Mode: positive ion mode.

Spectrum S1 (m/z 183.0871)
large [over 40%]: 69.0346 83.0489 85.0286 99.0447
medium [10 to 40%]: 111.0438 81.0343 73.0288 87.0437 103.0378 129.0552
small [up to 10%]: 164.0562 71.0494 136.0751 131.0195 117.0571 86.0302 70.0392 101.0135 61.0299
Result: [M+H]+ of C6H14O6. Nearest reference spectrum Mannitol, OCC(O)C(O)C(O)C(O)CO; the fit is partial, so an isomer is as likely. Compound class: Organooxygen compounds. tR 19 s.
Peak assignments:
69.0346: C4H5O+
71.0494: C4H7O+
73.0288: C3H5O2+
81.0343: C5H5O+
83.0489: C5H7O+
85.0286: C4H5O2+ (loss of C2H10O4)
87.0437: C4H7O2+ (loss of C2H8O4)
99.0447: C5H7O2+ (loss of CH8O4)
111.0438: C6H7O2+ (loss of H8O4)
129.0552: C6H9O3+ (loss of 3 H2O)

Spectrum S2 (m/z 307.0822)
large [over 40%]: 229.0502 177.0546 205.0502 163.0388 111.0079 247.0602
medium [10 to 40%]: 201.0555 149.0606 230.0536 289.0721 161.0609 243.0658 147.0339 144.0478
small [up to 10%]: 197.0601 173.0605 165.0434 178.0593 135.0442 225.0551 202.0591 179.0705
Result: Ion formula C15H15O7+; adduct and structure open. tR 28 s.
Peak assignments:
111.0079: C5H3O3+
135.0442: C8H7O2+
149.0606: C9H9O2+
161.0609: C10H9O2+
163.0388: C9H7O3+
173.0605: C11H9O2+
177.0546: C10H9O3+
179.0705: C10H11O3+
197.0601: C13H9O2+
201.0555: C12H9O3+
205.0502: C11H9O4+
225.0551: C14H9O3+ (loss of CH6O4)
229.0502: C13H9O4+ (loss of C2H6O3)
243.0658: C14H11O4+ (loss of CH2O2 + H2O)
247.0602: C13H11O5+ (loss of C2H4O2)
289.0721: C15H13O6+ (loss of H2O)

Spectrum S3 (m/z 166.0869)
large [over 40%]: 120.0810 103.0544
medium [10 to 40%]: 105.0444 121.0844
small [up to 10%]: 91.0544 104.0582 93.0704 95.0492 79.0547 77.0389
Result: Phenylalanine, C9H11NO2, [M+H]+, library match (level 2). SMILES NC(Cc1ccccc1)C(=O)O Stereochemistry is not determined. (Organic acids and derivatives > Carboxylic acids and derivatives). tR 30 s.
Peak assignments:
79.0547: C6H7+ from *c1ccccc1
91.0544: C7H7+ benzyl/tropylium
93.0704: C7H9+ from *Cc1ccccc1
95.0492: C6H7O+ (loss of C3H5NO)
103.0544: C8H7+ (loss of CH5NO2)
120.0810: C8H10N+ phenylalanine immonium

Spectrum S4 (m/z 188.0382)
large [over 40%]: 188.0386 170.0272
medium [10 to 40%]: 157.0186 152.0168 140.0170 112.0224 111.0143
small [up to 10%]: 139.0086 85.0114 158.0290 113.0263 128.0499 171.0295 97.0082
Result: C7H10NO3S+; most likely C7H9NO3S as [M+H]+. No structure assigned. tR 30 s.
Peak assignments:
85.0114: C4H5S+
111.0143: C5H5NS+•
112.0224: C5H6NS+ (loss of C2H4O3)
139.0086: C6H5NOS+•
140.0170: C6H6NOS+ (loss of CH4O2)
152.0168: C7H6NOS+ (loss of 2 H2O)
157.0186: C6H7NO2S+•
170.0272: C7H8NO2S+ (loss of H2O)
188.0386: C7H10NO3S+ (precursor)
Ranked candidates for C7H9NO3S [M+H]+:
5-(2-hydroxyethyl)-4-methyl-1,3-thiazole-2-carboxylic acid, Cc1nc(C(=O)O)sc1CCO, p=18%
Nc1sc(CCO)cc1C(=O)O (in silico), p=3%
something else, p=79%

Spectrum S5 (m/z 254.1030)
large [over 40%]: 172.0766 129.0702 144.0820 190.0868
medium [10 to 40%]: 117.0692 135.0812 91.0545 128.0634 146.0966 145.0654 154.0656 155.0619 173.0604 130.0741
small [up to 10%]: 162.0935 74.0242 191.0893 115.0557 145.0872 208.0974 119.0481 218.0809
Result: C12H16NO5+; most likely C12H15NO5 as [M+H]+. No structure assigned. tR 59 s.
Peak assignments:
74.0242: C2H4NO2+
91.0545: C7H7+
117.0692: C9H9+
128.0634: C10H8+•
129.0702: C10H9+
135.0812: C9H11O+
144.0820: C10H10N+
145.0654: C10H9O+
146.0966: C10H12N+
154.0656: C11H8N+
172.0766: C11H10NO+ (loss of CH6O4)
173.0604: C11H9O2+ (loss of CH7NO3)
190.0868: C11H12NO2+ (loss of CH2O2 + H2O)
208.0974: C11H14NO3+ (loss of CH2O2)
218.0809: C12H12NO3+ (loss of 2 H2O)
Ranked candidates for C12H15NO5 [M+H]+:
4-amino-2-benzyl-2-hydroxypentanedioic acid, NC(CC(O)(Cc1ccccc1)C(=O)O)C(=O)O, p=30%
NC(C(=O)O)C(O)C(Cc1ccccc1)C(=O)O (in silico), p=4%
3-amino-2-hydroxy-2-(2-phenylethyl)butanedioic acid, NC(C(=O)O)C(O)(CCc1ccccc1)C(=O)O, p=4%
something else, p=62%

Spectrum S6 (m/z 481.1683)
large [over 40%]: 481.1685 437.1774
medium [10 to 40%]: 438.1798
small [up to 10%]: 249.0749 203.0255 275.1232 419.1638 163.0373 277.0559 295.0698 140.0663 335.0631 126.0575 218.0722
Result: C21H30NaO11+; most likely C21H30O11 as [M+Na]+. No structure assigned. tR 105 s.
Peak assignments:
163.0373: C7H8NaO3+
277.0559: C10H13O9+
335.0631: C12H15O11+
437.1774: C20H30NaO9+ (loss of CO2)
481.1685: C21H30NaO11+ (precursor)

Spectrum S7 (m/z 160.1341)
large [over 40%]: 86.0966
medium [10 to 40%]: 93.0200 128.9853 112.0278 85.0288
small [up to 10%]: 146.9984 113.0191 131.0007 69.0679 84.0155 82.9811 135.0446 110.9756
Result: Ion formula C8H18NO2+; adduct and structure open. tR 126 s.
Peak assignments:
85.0288: C4H5O2+ (loss of C4H13N)
86.0966: C5H12N+ (loss of C3H6O2)

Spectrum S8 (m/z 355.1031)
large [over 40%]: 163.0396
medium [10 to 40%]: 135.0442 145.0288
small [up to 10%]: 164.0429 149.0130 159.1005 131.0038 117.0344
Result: Ion formula C16H19O9+; adduct and structure open. This ion alone may not settle the call. tR 128 s.
Peak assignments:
117.0344: C8H5O+
135.0442: C8H7O2+
145.0288: C9H5O2+
163.0396: C9H7O3+

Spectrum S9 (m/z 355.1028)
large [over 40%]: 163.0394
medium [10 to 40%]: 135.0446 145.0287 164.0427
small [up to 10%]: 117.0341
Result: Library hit: Chlorogenic Acid; C16H18O9; [M+H]+; O=C(C=Cc1ccc(O)c(O)c1)OC1CC(O)(C(=O)O)CC(O)C1O. The spectrum does not separate it from Cryptochlorogenic acid (O=C(C=Cc1ccc(O)c(O)c1)OC1C(O)CC(O)(C(=O)O)CC1O). Belongs to Organic oxygen compounds / Organooxygen compounds. tR 159 s.
Peak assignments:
117.0341: C8H5O+
135.0446: C8H7O2+
145.0287: C9H5O2+
163.0394: C9H7O3+

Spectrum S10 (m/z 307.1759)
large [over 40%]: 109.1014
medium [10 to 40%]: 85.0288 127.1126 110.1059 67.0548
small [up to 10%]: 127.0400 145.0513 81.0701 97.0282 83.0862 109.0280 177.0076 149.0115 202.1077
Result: Ion formula C14H27O7+; adduct and structure open. tR 172 s.
Peak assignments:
67.0548: C5H7+
81.0701: C6H9+
83.0862: C6H11+
85.0288: C4H5O2+
97.0282: C5H5O2+
109.0280: C6H5O2+
109.1014: C8H13+
127.0400: C6H7O3+
127.1126: C8H15O+

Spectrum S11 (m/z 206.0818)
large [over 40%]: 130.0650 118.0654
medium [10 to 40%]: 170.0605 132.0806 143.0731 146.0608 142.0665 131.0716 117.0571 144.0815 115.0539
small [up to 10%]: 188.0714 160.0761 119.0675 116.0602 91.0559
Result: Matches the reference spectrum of Indolelactic acid. Formula C11H11NO3, ion [M+H]+, structure O=C(O)C(O)Cc1c[nH]c2ccccc12. (Organoheterocyclic compounds > Indoles and derivatives). tR 185 s.
Peak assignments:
115.0539: C9H7+ (loss of C2H5NO3)
117.0571: C8H7N+•
118.0654: C8H8N+ from *c1c[nH]c2ccccc12
130.0650: C9H8N+ indolylmethyl (quinolinium)
132.0806: C9H10N+ from *Cc1c[nH]c2ccccc12
142.0665: C10H8N+ (loss of CH2O2 + H2O)
143.0731: C10H9N+•
144.0815: C10H10N+ (loss of CH2O3)
146.0608: C9H8NO+ (loss of C2H4O2)
160.0761: C10H10NO+ (loss of CH2O2)
170.0605: C11H8NO+ (loss of 2 H2O)
188.0714: C11H10NO2+ (loss of H2O)

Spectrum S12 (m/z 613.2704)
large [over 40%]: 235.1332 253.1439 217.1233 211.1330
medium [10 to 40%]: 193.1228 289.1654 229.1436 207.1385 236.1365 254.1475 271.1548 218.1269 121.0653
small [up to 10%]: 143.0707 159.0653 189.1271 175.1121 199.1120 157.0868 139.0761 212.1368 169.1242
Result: C26H45O16+; most likely C26H44O16 as [M+H]+. No structure assigned. Likely class: Fatty Acyls. tR 185 s.
Peak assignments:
121.0653: C8H9O+
139.0761: C8H11O2+
143.0707: C7H11O3+
157.0868: C8H13O3+
159.0653: C7H11O4+
175.1121: C12H15O+
189.1271: C13H17O+
193.1228: C12H17O2+
199.1120: C14H15O+
207.1385: C13H19O2+
211.1330: C12H19O3+
217.1233: C14H17O2+
229.1436: C12H21O4+
235.1332: C14H19O3+
253.1439: C14H21O4+
271.1548: C14H23O5+
289.1654: C14H25O6+
Ranked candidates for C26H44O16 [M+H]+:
CC(CC=CCC(C)C(CC(=O)O)OC1OC(CO)C(O)C(O)C1O)C(CC(=O)O)OC1OC(CO)C(O)C(O)C1O, p=18%
something else, p=82%

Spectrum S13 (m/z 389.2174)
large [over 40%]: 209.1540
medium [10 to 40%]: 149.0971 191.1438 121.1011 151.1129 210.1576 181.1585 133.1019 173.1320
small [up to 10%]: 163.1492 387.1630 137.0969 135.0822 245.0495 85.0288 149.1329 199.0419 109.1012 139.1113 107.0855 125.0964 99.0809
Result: C19H33O8+; most likely C19H32O8 as [M+H]+. No structure assigned. tR 186 s.
Peak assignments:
85.0288: C4H5O2+
99.0809: C6H11O+
107.0855: C8H11+
109.1012: C8H13+
121.1011: C9H13+
125.0964: C8H13O+
133.1019: C10H13+
137.0969: C9H13O+
139.1113: C9H15O+
149.0971: C10H13O+
149.1329: C11H17+
151.1129: C10H15O+
163.1492: C12H19+
173.1320: C13H17+
181.1585: C12H21O+
191.1438: C13H19O+
209.1540: C13H21O2+

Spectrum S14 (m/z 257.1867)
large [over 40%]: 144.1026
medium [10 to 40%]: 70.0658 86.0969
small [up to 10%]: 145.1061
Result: C13H25N2O3+; most likely C13H24N2O3 as [M+H]+. No structure assigned. Likely class: Carboxylic acids and derivatives. tR 192 s.
Peak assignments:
70.0658: C4H8N+
86.0969: C5H12N+
144.1026: C7H14NO2+
Ranked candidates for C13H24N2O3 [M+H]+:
CCOC(=O)C1CCCN1C(=O)C(N)C(C)CC, p=45%
something else, p=55%

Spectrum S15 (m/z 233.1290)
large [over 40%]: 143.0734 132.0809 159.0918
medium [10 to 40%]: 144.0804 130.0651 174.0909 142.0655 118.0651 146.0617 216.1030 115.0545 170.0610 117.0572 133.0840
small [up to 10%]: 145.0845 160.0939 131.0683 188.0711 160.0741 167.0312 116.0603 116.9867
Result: Neutral formula C13H16N2O2 ([M+H]+); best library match Tryptophan ethyl ester, SMILES CCOC(=O)C(N)Cc1c[nH]c2ccccc12. Isomers are not excluded. Class: Organic acids and derivatives / Carboxylic acids and derivatives. tR 193 s.
Peak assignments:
115.0545: C9H7+
117.0572: C8H7N+•
118.0651: C8H8N+ from *c1c[nH]c2ccccc12
130.0651: C9H8N+ indolylmethyl (quinolinium)
132.0809: C9H10N+ from *Cc1c[nH]c2ccccc12
142.0655: C10H8N+ (loss of C3H9NO2)
143.0734: C10H9N+•
144.0804: C10H10N+ (loss of C3H7NO2)
159.0918: C10H11N2+ tryptophan immonium
170.0610: C11H8NO+ (loss of C2H9NO)
174.0909: C11H12NO+ (loss of C2H5NO)
188.0711: C11H10NO2+ (loss of C2H7N)
216.1030: C13H14NO2+ (loss of NH3)

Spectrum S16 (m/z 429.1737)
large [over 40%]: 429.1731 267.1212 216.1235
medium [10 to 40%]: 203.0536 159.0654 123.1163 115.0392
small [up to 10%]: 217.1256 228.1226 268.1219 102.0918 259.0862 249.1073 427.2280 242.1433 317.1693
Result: C18H30NaO10+; most likely C18H30O10 as [M+Na]+. No structure assigned. tR 202 s.
Peak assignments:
115.0392: C5H7O3+
123.1163: C9H15+
159.0654: C7H11O4+
203.0536: C6H12NaO6+
267.1212: C12H20NaO5+
429.1731: C18H30NaO10+ (precursor)
Ranked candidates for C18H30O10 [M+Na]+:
CC(CC=CCC(C)C(CC(=O)O)OC1OC(CO)C(O)C(O)C1O)C(=O)O, p=11%
something else, p=89%

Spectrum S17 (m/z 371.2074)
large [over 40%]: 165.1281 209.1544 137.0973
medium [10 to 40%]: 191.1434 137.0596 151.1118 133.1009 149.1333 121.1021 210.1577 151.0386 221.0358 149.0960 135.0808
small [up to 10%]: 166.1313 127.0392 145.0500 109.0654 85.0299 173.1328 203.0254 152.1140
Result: C19H31O7+; most likely C19H30O7 as [M+H]+. No structure assigned. tR 205 s.
Peak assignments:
109.0654: C7H9O+
121.1021: C9H13+
127.0392: C6H7O3+
133.1009: C10H13+
135.0808: C9H11O+
137.0596: C8H9O2+
137.0973: C9H13O+
145.0500: C6H9O4+
149.0960: C10H13O+
149.1333: C11H17+
151.0386: C8H7O3+
151.1118: C10H15O+
165.1281: C11H17O+
173.1328: C13H17+
191.1434: C13H19O+
209.1544: C13H21O2+

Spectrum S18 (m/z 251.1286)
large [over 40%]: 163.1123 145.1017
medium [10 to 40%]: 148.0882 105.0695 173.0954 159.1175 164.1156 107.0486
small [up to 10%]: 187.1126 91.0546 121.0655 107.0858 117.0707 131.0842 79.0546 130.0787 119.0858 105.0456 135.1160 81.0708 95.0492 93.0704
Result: C14H19O4+; most likely C14H18O4 as [M+H]+. No structure assigned. tR 215 s.
Peak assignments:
79.0546: C6H7+
81.0708: C6H9+
91.0546: C7H7+
93.0704: C7H9+
95.0492: C6H7O+
105.0695: C8H9+
107.0486: C7H7O+
107.0858: C8H11+
117.0707: C9H9+
119.0858: C9H11+
121.0655: C8H9O+
145.1017: C11H13+
148.0882: C10H12O+•
159.1175: C12H15+ (loss of C2H4O4)
163.1123: C11H15O+ (loss of C3H4O3)
173.0954: C12H13O+ (loss of C2H6O3)
187.1126: C13H15O+ (loss of CH2O2 + H2O)

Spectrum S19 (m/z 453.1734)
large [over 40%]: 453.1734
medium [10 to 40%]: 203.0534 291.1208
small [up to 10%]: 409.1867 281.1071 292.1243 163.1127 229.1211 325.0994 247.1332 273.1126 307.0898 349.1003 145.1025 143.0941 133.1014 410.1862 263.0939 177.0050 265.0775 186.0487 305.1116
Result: C20H30NaO10+; most likely C20H30O10 as [M+Na]+. No structure assigned. tR 216 s.
Peak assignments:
133.1014: C10H13+
145.1025: C11H13+
163.1127: C11H15O+
203.0534: C6H12NaO6+
229.1211: C13H18NaO2+
247.1332: C15H19O3+
291.1208: C14H20NaO5+
409.1867: C19H30NaO8+ (loss of CO2)
453.1734: C20H30NaO10+ (precursor)

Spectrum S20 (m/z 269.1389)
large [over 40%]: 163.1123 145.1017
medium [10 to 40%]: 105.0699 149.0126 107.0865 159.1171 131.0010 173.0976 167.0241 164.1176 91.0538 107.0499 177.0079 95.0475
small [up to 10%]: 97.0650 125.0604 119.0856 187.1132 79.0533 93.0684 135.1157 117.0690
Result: C14H21O5+; most likely C14H20O5 as [M+H]+. No structure assigned. tR 216 s.
Peak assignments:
91.0538: C7H7+
97.0650: C6H9O+
105.0699: C8H9+
107.0499: C7H7O+
107.0865: C8H11+
119.0856: C9H11+
125.0604: C7H9O2+
145.1017: C11H13+
159.1171: C12H15+
163.1123: C11H15O+
173.0976: C12H13O+ (loss of C2H8O4)
187.1132: C13H15O+ (loss of CH6O4)

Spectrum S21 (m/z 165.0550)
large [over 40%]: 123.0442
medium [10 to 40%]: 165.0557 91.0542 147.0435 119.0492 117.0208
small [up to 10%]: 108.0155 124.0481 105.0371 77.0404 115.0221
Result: Ion formula C9H9O3+; adduct and structure open. tR 227 s.
Peak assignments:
91.0542: C7H7+ (loss of C2H2O3)
119.0492: C8H7O+ (loss of CH2O2)
123.0442: C7H7O2+ (loss of C2H2O)
147.0435: C9H7O2+ (loss of H2O)
165.0557: C9H9O3+ (precursor)

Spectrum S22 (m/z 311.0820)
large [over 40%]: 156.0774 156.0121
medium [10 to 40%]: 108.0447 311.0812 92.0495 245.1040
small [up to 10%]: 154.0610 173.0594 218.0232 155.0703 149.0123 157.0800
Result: Ion formula C12H15N4O4S+; adduct and structure open. Likely class: Benzene and substituted derivatives. tR 230 s.
Peak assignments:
92.0495: C6H6N+
108.0447: C6H6NO+
154.0610: C6H8N3O2+
155.0703: C8H11O3+
156.0121: C6H6NO2S+
156.0774: C6H10N3O2+
218.0232: C6H8N3O4S+ (loss of C6H7N)
245.1040: C12H13N4O2+ (loss of H2O2S)
311.0812: C12H15N4O4S+ (precursor)

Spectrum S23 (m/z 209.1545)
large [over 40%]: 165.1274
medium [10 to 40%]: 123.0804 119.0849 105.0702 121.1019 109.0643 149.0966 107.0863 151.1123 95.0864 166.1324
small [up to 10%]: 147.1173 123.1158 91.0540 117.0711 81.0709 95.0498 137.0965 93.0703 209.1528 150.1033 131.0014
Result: Ion formula C13H21O2+; adduct and structure open. tR 236 s.
Peak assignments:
81.0709: C6H9+
91.0540: C7H7+
93.0703: C7H9+
95.0498: C6H7O+
95.0864: C7H11+
105.0702: C8H9+
107.0863: C8H11+
109.0643: C7H9O+
119.0849: C9H11+ (loss of C4H10O2)
121.1019: C9H13+ (loss of C4H8O2)
123.0804: C8H11O+ (loss of C5H10O)
137.0965: C9H13O+ (loss of C4H8O)
147.1173: C11H15+ (loss of C2H6O2)
149.0966: C10H13O+ (loss of C3H8O)
151.1123: C10H15O+ (loss of C3H6O)
165.1274: C11H17O+ (loss of C2H4O)
209.1528: C13H21O2+ (precursor)

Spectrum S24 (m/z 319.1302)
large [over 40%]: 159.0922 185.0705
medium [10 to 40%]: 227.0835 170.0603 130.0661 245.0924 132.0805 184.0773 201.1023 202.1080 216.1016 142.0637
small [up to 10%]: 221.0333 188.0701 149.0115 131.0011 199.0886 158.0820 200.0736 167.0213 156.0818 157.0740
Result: C16H19N2O5+; most likely C16H18N2O5 as [M+H]+. No structure assigned. Likely class: Carboxylic acids and derivatives. tR 251 s.
Peak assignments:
130.0661: C9H8N+
132.0805: C9H10N+
156.0818: C11H10N+
158.0820: C7H12NO3+
159.0922: C10H11N2+
170.0603: C11H8NO+
184.0773: C12H10NO+
185.0705: C11H9N2O+
188.0701: C11H10NO2+
201.1023: C12H13N2O+
216.1016: C13H14NO2+
227.0835: C13H11N2O2+ (loss of C3H8O3)
245.0924: C13H13N2O3+ (loss of C3H6O2)
Ranked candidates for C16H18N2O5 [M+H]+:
CCOC(=O)C(Cc1c[nH]c2ccccc12)NC(=O)CC(=O)O (in silico), p=19%
something else, p=81%

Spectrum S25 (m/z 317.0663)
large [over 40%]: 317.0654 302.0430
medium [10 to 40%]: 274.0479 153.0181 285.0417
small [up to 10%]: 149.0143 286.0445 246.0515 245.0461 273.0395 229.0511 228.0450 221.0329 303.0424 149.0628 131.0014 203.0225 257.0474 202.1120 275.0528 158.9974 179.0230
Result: Ion formula C16H13O7+; adduct and structure open. Likely class: Flavonoids. tR 274 s.
Peak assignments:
153.0181: C7H5O4+
229.0511: C13H9O4+ (loss of C3H4O3)
245.0461: C13H9O5+ (loss of C3H4O2)
246.0515: C13H10O5+•
273.0395: C14H9O6+ (loss of C2H4O)
274.0479: C14H10O6+•
285.0417: C15H9O6+ (loss of CH4O)
302.0430: C15H10O7+•
317.0654: C16H13O7+ (precursor)

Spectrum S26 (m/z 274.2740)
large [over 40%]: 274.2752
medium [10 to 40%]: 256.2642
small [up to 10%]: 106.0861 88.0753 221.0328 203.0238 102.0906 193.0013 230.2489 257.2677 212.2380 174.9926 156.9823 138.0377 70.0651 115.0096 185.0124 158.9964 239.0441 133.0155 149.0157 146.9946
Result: C16H36NO2+; most likely C16H35NO2 as [M+H]+. No structure assigned. tR 313 s.
Peak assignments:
70.0651: C4H8N+
88.0753: C4H10NO+
102.0906: C5H12NO+
106.0861: C4H12NO2+
212.2380: C14H30N+ (loss of C2H6O2)
230.2489: C14H32NO+ (loss of C2H4O)
256.2642: C16H34NO+ (loss of H2O)
274.2752: C16H36NO2+ (precursor)
Ranked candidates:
Lauryldiethanolamine, CCCCCCCCCCCCN(CCO)CCO as [M+H]+, p=36%
Palmitic acid, CCCCCCCCCCCCCCCC(=O)O as [M+NH4]+, p=10%
something else, p=54%

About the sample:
Sample origin: Malus domestica
MS platform: maXis
Preparation in this study: Methanol-water or ethanol-water extraction with internal standards (sulfa drugs); C18 reversed-phase UHPLC, Bruker maXis Impact QTOF, positive electrospray, LC-MS/MS.
Study design: Metabolic profiling of apple cider and apple skin from four apple varieties (Fuji, Ribston Pippin, Newtown Pippin, Granny ). Samples were extracted with alcohol-water mixtures and analysed by LC-MS/MS. Solvent blanks and standard mixes serve as controls.
Extract: ethanol-water (9:1)
Strain: Fuji
Material: apple cider
Method: maXis Impact HD, C18, positive
Keywords: apple cider
MassIVE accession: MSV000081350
